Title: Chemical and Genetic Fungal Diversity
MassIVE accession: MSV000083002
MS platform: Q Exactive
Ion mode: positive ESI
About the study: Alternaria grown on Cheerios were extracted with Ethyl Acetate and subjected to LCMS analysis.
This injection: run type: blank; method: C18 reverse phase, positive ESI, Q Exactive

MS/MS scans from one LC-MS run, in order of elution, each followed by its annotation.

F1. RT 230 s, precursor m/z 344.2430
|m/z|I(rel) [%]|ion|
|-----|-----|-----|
|102.091|100|C5H12NO+|
|344.242|100|precursor|
|244.154|27|C12H22NO4+ (loss of C6H12O)|
|123.117|21|C9H15+|
|316.081|11||
|101.023|9|C4H5O3+|
|81.070|9|C6H9+|
|204.123|5|C9H18NO4+ (loss of C9H16O)|
|270.075|4||
|128.107|4||
|184.169|4||
|89.060|3||
|109.101|3||
|177.088|3||
|119.033|3||
|334.878|3||
|307.342|3||
|288.085|3||
Call: Likely formula C18H33NO5 ([M+H]+, ion C18H34NO5+). Likely class: Fatty Acyls.
Chance of each structure for C18H33NO5 [M+H]+: CCCOC(=O)CCC(=O)OC1CC(C)(C)N(CCO)C(C)(C)C1 (in silico): 0.07; CC(C)OC(=O)CCC(=O)OC1CC(C)(C)N(CCO)C(C)(C)C1 (in silico): 0.04; none of these: 0.89

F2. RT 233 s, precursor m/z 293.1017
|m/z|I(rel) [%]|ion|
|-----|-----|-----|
|257.080|100|C15H13O4+ (loss of 2 H2O)|
|275.091|33|C15H15O5+ (loss of H2O)|
|229.086|20|C14H13O3+ (loss of CH2O2 + H2O)|
|258.084|9||
|201.091|7|C13H13O2+ (loss of C2H4O4)|
|239.070|5|C15H11O3+ (loss of 3 H2O)|
|213.091|5|C14H13O2+ (loss of CH4O4)|
|228.913|5||
|231.101|4|C14H15O3+ (loss of CH2O3)|
|276.094|3||
|211.075|3|C14H11O2+ (loss of CH6O4)|
|137.059|3||
|197.059|3||
|276.174|3||
|95.085|3||
|246.924|3||
|200.917|3||
|243.064|3||
Call: C15H16O6, seen as [M+H]+. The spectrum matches Altenuene, COc1cc(O)c2c(c1)C1=CC(O)C(O)CC1(C)OC2=O (MSI level 2). Class: Benzopyrans.

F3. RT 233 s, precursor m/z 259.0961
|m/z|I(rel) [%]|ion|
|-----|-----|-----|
|259.096|100|precursor|
|213.091|21|C14H13O2+ (loss of CH2O2)|
|241.086|15|C15H13O3+ (loss of H2O)|
|231.064|6|C13H11O4+ (loss of C2H4)|
|177.054|6|C10H9O3+ (loss of C5H6O)|
|109.028|6|C6H5O2+ (loss of C9H10O2)|
|227.069|4|C14H11O3+ (loss of CH4O)|
|231.101|4|C14H15O3+ (loss of CO)|
|199.075|4|C13H11O2+ (loss of C2H4O2)|
|181.064|3|C13H9O+ (loss of C2H6O3)|
|218.007|3||
|137.059|3|C8H9O2+ (loss of C7H6O2)|
|236.033|3||
|147.064|3||
|217.086|3|C13H13O3+ (loss of C2H2O)|
|57.070|2|C4H9+|
|198.067|2||
|199.996|2||
Call: Likely formula C15H14O4 ([M+H]+, ion C15H15O4+).

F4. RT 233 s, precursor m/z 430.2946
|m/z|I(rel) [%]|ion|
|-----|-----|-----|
|214.107|100|C10H16NO4+|
|412.283|79|C26H38NO3+ (loss of H2O)|
|170.117|31|C9H16NO2+ (piece *c1c(O)c(C(C)CC)n(C)c1O)|
|182.117|20|C10H16NO2+|
|430.295|16|precursor|
|413.285|15||
|394.273|15|C26H36NO2+ (loss of 2 H2O)|
|358.236|11|C22H32NO3+ (piece *C1C=CC2CC(C)CC(C)C2C1C(=O)c1c(O)c(C(C)CC)n(C)c1O)|
|340.226|10|C22H30NO2+ (loss of C4H10O2)|
|161.133|10|C12H17+|
|89.059|9||
|196.096|9|C10H14NO3+ (piece *C(=O)c1c(O)c(C(C)CC)n(C)c1O)|
|215.110|9||
|388.284|7|C24H38NO3+ (loss of C2H2O)|
|216.122|6||
|213.163|6|C16H21+|
|384.288|4|C25H38NO2+ (loss of CH2O2)|
|316.226|4|C20H30NO2+ (loss of C6H10O2)|
Call: C26H39NO4, [M+H]+, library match (level 2). SMILES c1(O)c(C(=O)C2C3C(C)CC(C)CC3C=CC2C2(C)OC2C)c(O)n(C)c1C(C)CC

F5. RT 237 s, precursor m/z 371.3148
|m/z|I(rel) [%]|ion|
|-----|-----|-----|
|147.065|100|C6H11O4+|
|129.054|67|C6H9O3+|
|101.060|48|C5H9O2+|
|111.044|43|C6H7O2+|
|71.085|23|C5H11+|
|57.070|18|C4H9+ (piece *CCCC)|
|83.049|7||
|89.059|4||
|55.054|2|C4H7+|
|148.068|2||
|133.085|2||
|112.047|2||
|275.329|2||
Call: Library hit: Di(2-ethylhexyl) adipate; C22H42O4; [M+H]+; O=C(CCCCC(=O)OCC(CC)CCCC)OCC(CC)CCCC. Class: Lipids and lipid-like molecules / Fatty Acyls.

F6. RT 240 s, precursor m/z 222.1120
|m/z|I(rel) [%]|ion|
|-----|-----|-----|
|222.112|100|precursor|
|178.122|39|C11H16NO+ (loss of CO2)|
|119.049|33|C8H7O+ (loss of C4H9NO2)|
|58.065|27|C3H8N+ (loss of C9H8O3)|
|181.086|14|C10H13O3+ (loss of C2H3N)|
|157.993|12||
|163.039|9|C9H7O3+ (loss of C3H9N)|
|135.044|8|C8H7O2+ (loss of C4H9NO)|
|91.054|7|C7H7+ (loss of C5H9NO3)|
|180.102|6|C10H14NO2+ (loss of C2H2O)|
|157.974|6||
|111.044|6|C6H7O2+ (loss of C6H9NO)|
|135.080|5|C9H11O+ (loss of C3H5NO2)|
|145.065|4|C10H9O+ (loss of C2H7NO2)|
|59.073|4||
|139.963|4||
|149.023|4|C8H5O3+ (loss of C4H11N)|
|163.075|4|C10H11O2+ (loss of C2H5NO)|
Call: Composition C12H16NO3+; not identified further.
Chance of each structure for C12H16NO3 [M]+: C[N+](C)(C)C(C(=O)O)C(=O)c1ccccc1 (in silico): 0.08; C[N+](C)(C)CC(=O)c1ccc(C(=O)O)cc1 (in silico): 0.07; none of these: 0.85

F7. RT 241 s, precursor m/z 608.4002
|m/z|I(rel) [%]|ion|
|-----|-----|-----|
|481.301|100|C24H41N4O6+ (loss of C7H13NO)|
|194.117|100|C11H16NO2+|
|453.306|87|C23H41N4O5+ (loss of C8H13NO2)|
|114.055|67|C5H8NO2+|
|608.400|56|precursor|
|157.097|53|C7H13N2O2+|
|58.065|26|C3H8N+|
|100.112|21|C6H14N+|
|213.160|20|C11H21N2O2+|
|271.165|19|C13H23N2O4+|
|89.060|17||
|212.128|13|C11H18NO3+|
|454.309|13||
|175.108|13|C7H15N2O3+|
|86.060|12|C4H8NO+|
|340.223|12|C17H30N3O4+|
|368.254|12|C19H34N3O4+|
|255.170|6|C13H23N2O3+|
Call: Likely formula C31H53N5O7 ([M+H]+, ion C31H54N5O7+). Likely class: Peptidomimetics.
Chance of each structure for C31H53N5O7 [M+H]+: CCC(C)C1NC(=O)C2CCCN2C(=O)C(C(C)CC)OC(=O)CCNC(=O)C(C)N(C)C(=O)C(C(C)CC)N(C)C1=O: 0.07; CCC(C)C1N=C(O)C2CCCN2C(=O)C(CC(C)C)OC(=O)CCN=C(O)C(C)N(C)C(=O)C(C(C)CC)N(C)C1=O: 0.06; none of these: 0.87

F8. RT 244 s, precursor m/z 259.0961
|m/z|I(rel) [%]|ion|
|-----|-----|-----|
|259.096|100|precursor|
|213.091|21|C14H13O2+ (loss of CH2O2)|
|241.085|18|C15H13O3+ (loss of H2O)|
|109.028|9|C6H5O2+ (loss of C9H10O2)|
|177.054|7|C10H9O3+ (loss of C5H6O)|
|137.060|5|C8H9O2+ (loss of C7H6O2)|
|227.069|5|C14H11O3+ (loss of CH4O)|
|199.075|4|C13H11O2+ (loss of C2H4O2)|
|231.064|4|C13H11O4+ (loss of C2H4)|
|231.101|3|C14H15O3+ (loss of CO)|
|123.044|3|C7H7O2+ (loss of C8H8O2)|
|217.085|2|C13H13O3+ (loss of C2H2O)|
|198.067|2|C13H10O2+•|
|218.007|2||
|244.072|2|C14H12O4+•|
|203.070|1|C12H11O3+ (loss of C3H4O)|
|241.023|1||
|214.094|1||
Call: Likely formula C15H14O4 ([M+H]+, ion C15H15O4+).

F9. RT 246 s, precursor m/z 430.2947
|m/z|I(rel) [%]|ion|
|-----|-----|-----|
|214.107|100|C10H16NO4+|
|412.284|85|C26H38NO3+ (loss of H2O)|
|170.117|30|C9H16NO2+ (piece *c1c(O)c(C(C)CC)n(C)c1O)|
|182.117|23|C10H16NO2+|
|430.294|21|precursor|
|394.274|16|C26H36NO2+ (loss of 2 H2O)|
|413.287|16||
|358.237|14|C22H32NO3+ (piece *C1C=CC2CC(C)CC(C)C2C1C(=O)c1c(O)c(C(C)CC)n(C)c1O)|
|340.226|12|C22H30NO2+ (loss of C4H10O2)|
|161.132|11|C12H17+|
|316.226|8|C20H30NO2+ (loss of C6H10O2)|
|163.148|8|C12H19+|
|196.133|7|C11H18NO2+|
|196.096|7|C10H14NO3+ (piece *C(=O)c1c(O)c(C(C)CC)n(C)c1O)|
|213.163|6|C16H21+|
|215.110|6||
|225.163|5|C17H21+|
|384.289|5|C25H38NO2+ (loss of CH2O2)|
Call: Level 2: C26H39NO4 | [M+H]+ | C1=CC(C2(C)OC2C)C(C(=O)c2c(O)c(C(C)CC)n(C)c2O)C2C(C)CC(C)CC12 Stereochemistry is not determined.

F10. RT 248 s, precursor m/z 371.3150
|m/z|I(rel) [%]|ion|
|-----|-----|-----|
|147.065|100|C6H11O4+|
|129.054|78|C6H9O3+|
|101.060|42|C5H9O2+|
|111.044|38|C6H7O2+|
|71.085|25|C5H11+|
|57.070|19|C4H9+ (piece *CCCC)|
|55.054|8|C4H7+|
|83.049|2||
|365.356|2||
|148.068|2||
|365.293|2||
|133.086|2||
|242.076|2||
Call: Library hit: Di(2-ethylhexyl) adipate; C22H42O4; [M+H]+; CCCCC(CC)COC(=O)CCCCC(=O)OCC(CC)CCCC. Belongs to Lipids and lipid-like molecules / Fatty Acyls.

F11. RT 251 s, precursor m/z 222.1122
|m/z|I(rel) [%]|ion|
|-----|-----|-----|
|222.112|100|precursor|
|178.122|34|C11H16NO+ (loss of CO2)|
|58.065|31|C3H8N+ (loss of C9H8O3)|
|119.049|30|C8H7O+ (loss of C4H9NO2)|
|181.086|18|C10H13O3+ (loss of C2H3N)|
|157.993|16||
|163.039|9|C9H7O3+ (loss of C3H9N)|
|135.044|7|C8H7O2+ (loss of C4H9NO)|
|91.054|7|C7H7+ (loss of C5H9NO3)|
|180.101|7|C10H14NO2+ (loss of C2H2O)|
|111.044|6|C6H7O2+ (loss of C6H9NO)|
|163.075|6|C10H11O2+ (loss of C2H5NO)|
|135.080|5|C9H11O+ (loss of C3H5NO2)|
|157.974|5||
|181.009|5||
|97.088|4||
|199.997|4||
|205.085|3|C12H13O3+ (loss of NH3)|
Call: Composition C12H16NO3+; not identified further.
Chance of each structure for C12H16NO3 [M]+: C[N+](C)(C)C(C(=O)O)C(=O)c1ccccc1 (in silico): 0.08; C[N+](C)(C)CC(=O)c1ccc(C(=O)O)cc1 (in silico): 0.07; none of these: 0.85

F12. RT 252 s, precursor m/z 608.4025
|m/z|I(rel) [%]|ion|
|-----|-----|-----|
|194.117|100|C11H16NO2+|
|89.060|97||
|453.306|77|C23H41N4O5+ (loss of C8H13NO2)|
|481.302|68||
|608.400|54|precursor|
|114.055|50|C5H8NO2+|
|133.086|43||
|157.097|36|C7H13N2O2+|
|58.065|20|C3H8N+|
|271.165|17|C13H23N2O4+|
|482.304|15||
|87.044|15|C4H7O2+|
|213.160|15|C11H21N2O2+|
|100.112|15|C6H14N+|
|175.108|13|C7H15N2O3+|
|368.254|13|C19H34N3O4+|
|454.309|10||
|177.112|9||
Call: Likely formula C31H53N5O7 ([M+H]+, ion C31H54N5O7+). Likely class: Peptidomimetics.
Chance of each structure for C31H53N5O7 [M+H]+: CCC(C)C1NC(=O)C2CCCN2C(=O)C(C(C)CC)OC(=O)CCNC(=O)C(C)N(C)C(=O)C(C(C)CC)N(C)C1=O: 0.07; CCC(C)C1N=C(O)C2CCCN2C(=O)C(CC(C)C)OC(=O)CCN=C(O)C(C)N(C)C(=O)C(C(C)CC)N(C)C1=O: 0.06; none of these: 0.87

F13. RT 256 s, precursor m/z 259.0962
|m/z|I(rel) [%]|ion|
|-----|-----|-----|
|259.096|100|precursor|
|213.091|23|C14H13O2+ (loss of CH2O2)|
|241.085|16|C15H13O3+ (loss of H2O)|
|135.080|16|C9H11O+ (loss of C6H4O3)|
|179.106|7||
|109.028|7|C6H5O2+ (loss of C9H10O2)|
|89.060|7||
|177.054|6|C10H9O3+ (loss of C5H6O)|
|241.141|5||
|137.059|4|C8H9O2+ (loss of C7H6O2)|
|231.065|4|C13H11O4+ (loss of C2H4)|
|199.074|3|C13H11O2+ (loss of C2H4O2)|
|231.102|3|C14H15O3+ (loss of CO)|
|70.010|3||
|218.006|3||
|107.085|2|C8H11+ (loss of C7H4O4)|
|227.071|2|C14H11O3+ (loss of CH4O)|
|217.085|2|C13H13O3+ (loss of C2H2O)|
Call: Composition C15H15O4+; not identified further.

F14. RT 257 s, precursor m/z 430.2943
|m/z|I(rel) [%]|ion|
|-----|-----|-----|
|214.107|100|C10H16NO4+|
|412.284|85|C26H38NO3+ (loss of H2O)|
|170.117|30|C9H16NO2+ (piece *c1c(O)c(C(C)CC)n(C)c1O)|
|182.117|23|C10H16NO2+|
|394.273|19|C26H36NO2+ (loss of 2 H2O)|
|413.287|17||
|430.293|17|precursor|
|358.237|13|C22H32NO3+ (piece *C1C=CC2CC(C)CC(C)C2C1C(=O)c1c(O)c(C(C)CC)n(C)c1O)|
|340.226|12|C22H30NO2+ (loss of C4H10O2)|
|161.132|9|C12H17+|
|213.163|7|C16H21+|
|196.133|6|C11H18NO2+|
|384.289|6|C25H38NO2+ (loss of CH2O2)|
|316.226|6|C20H30NO2+ (loss of C6H10O2)|
|196.097|6|C10H14NO3+ (piece *C(=O)c1c(O)c(C(C)CC)n(C)c1O)|
|388.283|6|C24H38NO3+ (loss of C2H2O)|
|163.148|6|C12H19+|
|215.110|5||
Call: [M+H]+ of C26H39NO4; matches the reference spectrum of CCC(C)c1c(O)c(C(=O)C2C3C(C)CC(C)CC3C=CC2C2(C)OC2C)c(O)n1C. Stereochemistry is not determined.

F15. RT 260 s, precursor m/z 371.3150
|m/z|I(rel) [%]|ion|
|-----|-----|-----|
|147.065|100|C6H11O4+|
|129.054|70|C6H9O3+|
|101.060|39|C5H9O2+|
|111.044|35|C6H7O2+|
|71.085|20|C5H11+|
|57.070|17|C4H9+ (piece *CCCC)|
|55.054|6|C4H7+|
|89.059|2||
|130.057|2||
Call: [M+H]+, C22H42O4, CCCCC(CC)COC(=O)CCCCC(=O)OCC(CC)CCCC, Di(2-ethylhexyl) adipate [level 2]. (Lipids and lipid-like molecules / Fatty Acyls)

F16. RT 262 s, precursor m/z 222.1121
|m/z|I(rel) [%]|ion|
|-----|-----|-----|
|222.112|100|precursor|
|178.122|36|C11H16NO+ (loss of CO2)|
|58.065|29||
|119.049|28|C8H7O+ (loss of C4H9NO2)|
|181.086|16|C10H13O3+ (loss of C2H3N)|
|157.993|10||
|163.038|10|C9H7O3+ (loss of C3H9N)|
|91.054|9|C7H7+ (loss of C5H9NO3)|
|135.080|7|C9H11O+ (loss of C3H5NO2)|
|135.044|7|C8H7O2+ (loss of C4H9NO)|
|111.044|6|C6H7O2+ (loss of C6H9NO)|
|163.075|5|C10H11O2+ (loss of C2H5NO)|
|180.102|5|C10H14NO2+ (loss of C2H2O)|
|205.086|4|C12H13O3+ (loss of NH3)|
|149.023|4|C8H5O3+ (loss of C4H11N)|
|199.997|4||
|181.122|4||
|157.974|3||
Call: Composition C12H16NO3+; not identified further.

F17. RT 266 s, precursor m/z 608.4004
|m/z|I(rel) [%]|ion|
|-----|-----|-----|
|194.117|100|C11H16NO2+|
|453.307|76|C23H41N4O5+ (loss of C8H13NO2)|
|481.301|75|C24H41N4O6+ (loss of C7H13NO)|
|608.400|60|precursor|
|114.055|52|C5H8NO2+|
|157.097|38|C7H13N2O2+|
|58.065|21|C3H8N+|
|89.059|20||
|213.159|17|C11H21N2O2+|
|70.047|17||
|175.107|16|C7H15N2O3+|
|100.112|14|C6H14N+|
|212.128|12|C11H18NO3+|
|340.222|12|C17H30N3O4+|
|271.165|11|C13H23N2O4+|
|454.310|11||
|368.255|8|C19H34N3O4+|
|86.060|6|C4H8NO+|
Call: Likely formula C31H53N5O7 ([M+H]+, ion C31H54N5O7+). Likely class: Peptidomimetics.
Chance of each structure for C31H53N5O7 [M+H]+: CCC(C)C1NC(=O)C2CCCN2C(=O)C(C(C)CC)OC(=O)CCNC(=O)C(C)N(C)C(=O)C(C(C)CC)N(C)C1=O: 0.07; CCC(C)C1N=C(O)C2CCCN2C(=O)C(CC(C)C)OC(=O)CCN=C(O)C(C)N(C)C(=O)C(C(C)CC)N(C)C1=O: 0.06; none of these: 0.87

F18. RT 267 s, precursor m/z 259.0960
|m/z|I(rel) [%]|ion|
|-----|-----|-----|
|259.096|100|precursor|
|213.091|25|C14H13O2+ (loss of CH2O2)|
|241.086|16|C15H13O3+ (loss of H2O)|
|109.028|8|C6H5O2+ (loss of C9H10O2)|
|177.054|7|C10H9O3+ (loss of C5H6O)|
|137.060|5|C8H9O2+ (loss of C7H6O2)|
|227.069|5|C14H11O3+ (loss of CH4O)|
|218.007|4||
|231.065|4|C13H11O4+ (loss of C2H4)|
|231.101|4|C14H15O3+ (loss of CO)|
|70.032|4||
|241.048|4||
|199.075|3|C13H11O2+ (loss of C2H4O2)|
|135.080|3|C9H11O+ (loss of C6H4O3)|
|198.067|2||
|181.065|2|C13H9O+ (loss of C2H6O3)|
|241.195|2||
|147.065|2||
Call: Likely formula C15H14O4 ([M+H]+, ion C15H15O4+).

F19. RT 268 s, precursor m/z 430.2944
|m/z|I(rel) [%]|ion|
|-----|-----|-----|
|214.107|100|C10H16NO4+|
|412.284|80|C26H38NO3+ (loss of H2O)|
|170.117|30|C9H16NO2+ (piece *c1c(O)c(C(C)CC)n(C)c1O)|
|182.117|24|C10H16NO2+|
|394.273|18|C26H36NO2+ (loss of 2 H2O)|
|413.287|16||
|430.294|15|precursor|
|358.237|12|C22H32NO3+ (piece *C1C=CC2CC(C)CC(C)C2C1C(=O)c1c(O)c(C(C)CC)n(C)c1O)|
|161.132|12|C12H17+|
|340.226|11|C22H30NO2+ (loss of C4H10O2)|
|196.133|7|C11H18NO2+|
|316.226|7|C20H30NO2+ (loss of C6H10O2)|
|215.111|7||
|213.164|6|C16H21+|
|388.283|6|C24H38NO3+ (loss of C2H2O)|
|196.096|6|C10H14NO3+ (piece *C(=O)c1c(O)c(C(C)CC)n(C)c1O)|
|163.148|6|C12H19+|
|225.163|6|C17H21+|
Call: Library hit: CCC(C)c1c(O)c(C(=O)C2C3C(C)CC(C)CC3C=CC2C2(C)OC2C)c(O)n1C; C26H39NO4; [M+H]+.

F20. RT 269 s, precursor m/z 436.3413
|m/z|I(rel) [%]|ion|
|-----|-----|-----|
|149.023|100|C8H5O3+|
|167.034|11|C8H7O4+|
|71.086|11|C5H11+|
|401.195|8||
|394.299|8||
|89.060|8||
|57.070|8|C4H9+|
|90.977|8||
|154.097|5||
|99.111|5||
Call: Likely formula C26H42O4 ([M+NH4]+, ion C26H46NO4+). Likely class: Benzene and substituted derivatives.
Chance of each structure for C26H42O4 [M+NH4]+: Dinonyl phthalate, CCCCCCCCCOC(=O)c1ccccc1C(=O)OCCCCCCCCC: 0.11; Octyl decyl phthalate, CCCCCCCCCCOC(=O)c1ccccc1C(=O)OCCCCCCCC: 0.05; 1-O-heptyl 2-O-undecyl benzene-1,2-dicarboxylate, CCCCCCCCCCCOC(=O)c1ccccc1C(=O)OCCCCCCC: 0.04; bis(2-ethylheptyl) benzene-1,2-dicarboxylate, CCCCCC(CC)COC(=O)c1ccccc1C(=O)OCC(CC)CCCCC: 0.03; none of these: 0.77

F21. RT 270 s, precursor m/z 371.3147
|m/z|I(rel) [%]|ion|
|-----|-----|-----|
|147.065|100|C6H11O4+|
|129.054|79|C6H9O3+|
|101.060|42|C5H9O2+|
|111.044|37|C6H7O2+|
|71.085|21|C5H11+|
|57.070|20|C4H9+ (piece *CCCC)|
|298.069|16||
|55.055|9|C4H7+|
|315.267|3||
|97.101|2||
|90.976|2||
|259.190|2|C14H27O4+ (piece *OC(=O)CCCCC(=O)OCC(CC)CCCC)|
|130.058|2||
Call: [M+H]+, C22H42O4, CCCCC(CC)COC(=O)CCCCC(=O)OCC(CC)CCCC, Di(2-ethylhexyl) adipate [level 2]. Class: Lipids and lipid-like molecules / Fatty Acyls.

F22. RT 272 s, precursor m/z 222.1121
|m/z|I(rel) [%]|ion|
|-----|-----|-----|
|222.112|100|precursor|
|178.122|39|C11H16NO+ (loss of CO2)|
|119.049|35|C8H7O+ (loss of C4H9NO2)|
|58.065|29|C3H8N+ (loss of C9H8O3)|
|181.086|18|C10H13O3+ (loss of C2H3N)|
|157.992|14||
|163.039|11|C9H7O3+ (loss of C3H9N)|
|180.101|8|C10H14NO2+ (loss of C2H2O)|
|157.974|7||
|181.122|7||
|91.054|6|C7H7+ (loss of C5H9NO3)|
|135.044|6|C8H7O2+ (loss of C4H9NO)|
|135.080|6|C9H11O+ (loss of C3H5NO2)|
|111.044|6|C6H7O2+ (loss of C6H9NO)|
|163.075|5|C10H11O2+ (loss of C2H5NO)|
|181.008|5||
|97.088|5||
|145.064|4|C10H9O+ (loss of C2H7NO2)|
Call: Composition C12H16NO3+; not identified further.
Chance of each structure for C12H16NO3 [M]+: C[N+](C)(C)C(C(=O)O)C(=O)c1ccccc1 (in silico): 0.08; C[N+](C)(C)CC(=O)c1ccc(C(=O)O)cc1 (in silico): 0.07; none of these: 0.85

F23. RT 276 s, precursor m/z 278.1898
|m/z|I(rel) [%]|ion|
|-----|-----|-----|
|278.190|100|precursor|
|233.132|33|C18H17+ (loss of C2H7N)|
|91.054|22|C7H7+ benzyl/tropylium|
|105.070|18|C8H9+ (loss of C12H15N)|
|117.070|18|C9H9+ (loss of C11H15N)|
|191.085|9|C15H11+ (loss of C5H13N)|
|84.081|6|C5H10N+ (loss of C15H14)|
|155.085|5|C12H11+ (loss of C8H13N)|
|218.109|4|C17H14+•|
|234.135|4||
|205.101|4|C16H13+ (piece *C=C1c2ccccc2CCc2ccccc21)|
|58.065|3|C3H8N+ dimethyliminium|
|179.085|2|C14H11+ (loss of C6H13N)|
|129.070|2|C10H9+ (loss of C10H15N)|
|178.077|2||
|192.090|1||
|193.101|1|C15H13+ (loss of C5H11N)|
|207.116|1|C16H15+ (piece *C=C1c2ccccc2CCc2ccccc21)|
Call: Putatively Amitriptyline (C20H23N, [M+H]+): CN(C)CCC=C1c2ccccc2CCc2ccccc21. Compound class: Dibenzocycloheptenes.

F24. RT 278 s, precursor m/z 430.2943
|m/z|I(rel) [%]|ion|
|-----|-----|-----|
|214.107|100|C10H16NO4+|
|412.284|93|C26H38NO3+ (loss of H2O)|
|170.117|29|C9H16NO2+ (piece *c1c(O)c(C(C)CC)n(C)c1O)|
|182.117|26|C10H16NO2+|
|394.273|19|C26H36NO2+ (loss of 2 H2O)|
|413.287|16||
|430.294|15|precursor|
|358.237|14|C22H32NO3+ (piece *C1C=CC2CC(C)CC(C)C2C1C(=O)c1c(O)c(C(C)CC)n(C)c1O)|
|340.226|12|C22H30NO2+ (loss of C4H10O2)|
|161.132|11|C12H17+|
|196.096|7|C10H14NO3+ (piece *C(=O)c1c(O)c(C(C)CC)n(C)c1O)|
|163.148|7|C12H19+|
|316.227|7|C20H30NO2+ (loss of C6H10O2)|
|225.163|6|C17H21+|
|196.133|6|C11H18NO2+|
|215.110|6||
|384.291|6||
|388.284|6|C24H38NO3+ (loss of C2H2O)|
Call: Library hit: CCC(C)c1c(O)c(C(=O)C2C3C(C)CC(C)CC3C=CC2C2(C)OC2C)c(O)n1C; C26H39NO4; [M+H]+.

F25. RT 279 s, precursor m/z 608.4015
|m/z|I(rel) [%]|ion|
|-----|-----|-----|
|194.117|100|C11H16NO2+|
|453.306|74|C23H41N4O5+ (loss of C8H13NO2)|
|481.301|73|C24H41N4O6+ (loss of C7H13NO)|
|608.400|63|precursor|
|114.055|60|C5H8NO2+|
|157.097|41|C7H13N2O2+|
|58.065|22|C3H8N+|
|340.223|17|C17H30N3O4+|
|175.107|15|C7H15N2O3+|
|213.160|15|C11H21N2O2+|
|212.128|14|C11H18NO3+|
|86.060|14|C4H8NO+|
|271.166|14|C13H23N2O4+|
|100.112|14|C6H14N+|
|482.306|12||
|368.254|11|C19H34N3O4+|
|454.310|9||
|283.165|5|C14H23N2O4+|
Call: Likely formula C31H53N5O7 ([M+H]+, ion C31H54N5O7+). Likely class: Peptidomimetics.
Chance of each structure for C31H53N5O7 [M+H]+: CCC(C)C1NC(=O)C2CCCN2C(=O)C(C(C)CC)OC(=O)CCNC(=O)C(C)N(C)C(=O)C(C(C)CC)N(C)C1=O: 0.07; CCC(C)C1N=C(O)C2CCCN2C(=O)C(CC(C)C)OC(=O)CCN=C(O)C(C)N(C)C(=O)C(C(C)CC)N(C)C1=O: 0.06; none of these: 0.87

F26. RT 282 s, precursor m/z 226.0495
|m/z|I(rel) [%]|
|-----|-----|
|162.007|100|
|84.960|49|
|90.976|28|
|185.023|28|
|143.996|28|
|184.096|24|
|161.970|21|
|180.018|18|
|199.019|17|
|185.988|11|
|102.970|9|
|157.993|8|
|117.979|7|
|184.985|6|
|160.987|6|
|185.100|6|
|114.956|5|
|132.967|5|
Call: No confident match or formula.

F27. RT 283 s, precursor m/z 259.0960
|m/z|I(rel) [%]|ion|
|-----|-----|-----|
|259.096|100|precursor|
|213.091|22|C14H13O2+ (loss of CH2O2)|
|241.085|15|C15H13O3+ (loss of H2O)|
|177.054|7|C10H9O3+ (loss of C5H6O)|
|231.101|5|C14H15O3+ (loss of CO)|
|109.028|5|C6H5O2+ (loss of C9H10O2)|
|199.075|4|C13H11O2+ (loss of C2H4O2)|
|231.065|4|C13H11O4+ (loss of C2H4)|
|227.070|3|C14H11O3+ (loss of CH4O)|
|137.060|3|C8H9O2+ (loss of C7H6O2)|
|199.996|3||
|217.086|2|C13H13O3+ (loss of C2H2O)|
|218.007|2||
|244.073|2||
|241.024|2||
|187.075|1|C12H11O2+ (loss of C3H4O2)|
|198.067|1||
|203.070|1|C12H11O3+ (loss of C3H4O)|
Call: Likely formula C15H14O4 ([M+H]+, ion C15H15O4+).

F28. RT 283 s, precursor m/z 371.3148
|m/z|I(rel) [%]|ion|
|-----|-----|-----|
|147.065|100|C6H11O4+|
|129.054|72|C6H9O3+|
|101.060|39|C5H9O2+|
|111.044|39|C6H7O2+|
|71.085|22|C5H11+|
|57.070|14|C4H9+ (piece *CCCC)|
|298.070|9||
|83.049|4||
|148.068|3||
|55.054|3|C4H7+|
|113.059|2||
Call: [M+H]+, C22H42O4, C(CCC(=O)OCC(CC)CCCC)CC(=O)OCC(CC)CCCC, Di(2-ethylhexyl) adipate [level 2]. Belongs to Fatty Acyls.

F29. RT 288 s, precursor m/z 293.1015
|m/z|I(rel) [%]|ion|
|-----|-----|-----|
|257.080|100|C15H13O4+ (loss of 2 H2O)|
|275.091|34|C15H15O5+ (loss of H2O)|
|229.087|21||
|233.132|19||
|91.054|9||
|201.091|8|C13H13O2+ (loss of C2H4O4)|
|258.084|7||
|239.070|6|C15H11O3+ (loss of 3 H2O)|
|105.070|5||
|74.096|5||
|117.069|5||
|228.913|5||
|109.065|4||
|213.090|4|C14H13O2+ (loss of CH4O4)|
|211.075|4|C14H11O2+ (loss of CH6O4)|
|95.085|4||
|293.102|4|precursor|
|275.200|2||
Call: [M+H]+ of C15H16O6. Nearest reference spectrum Altenuene, COc1cc(O)c2c(c1)C1=CC(O)C(O)CC1(C)OC2=O; the fit is partial, so an isomer is as likely. Class: Organoheterocyclic compounds / Benzopyrans.
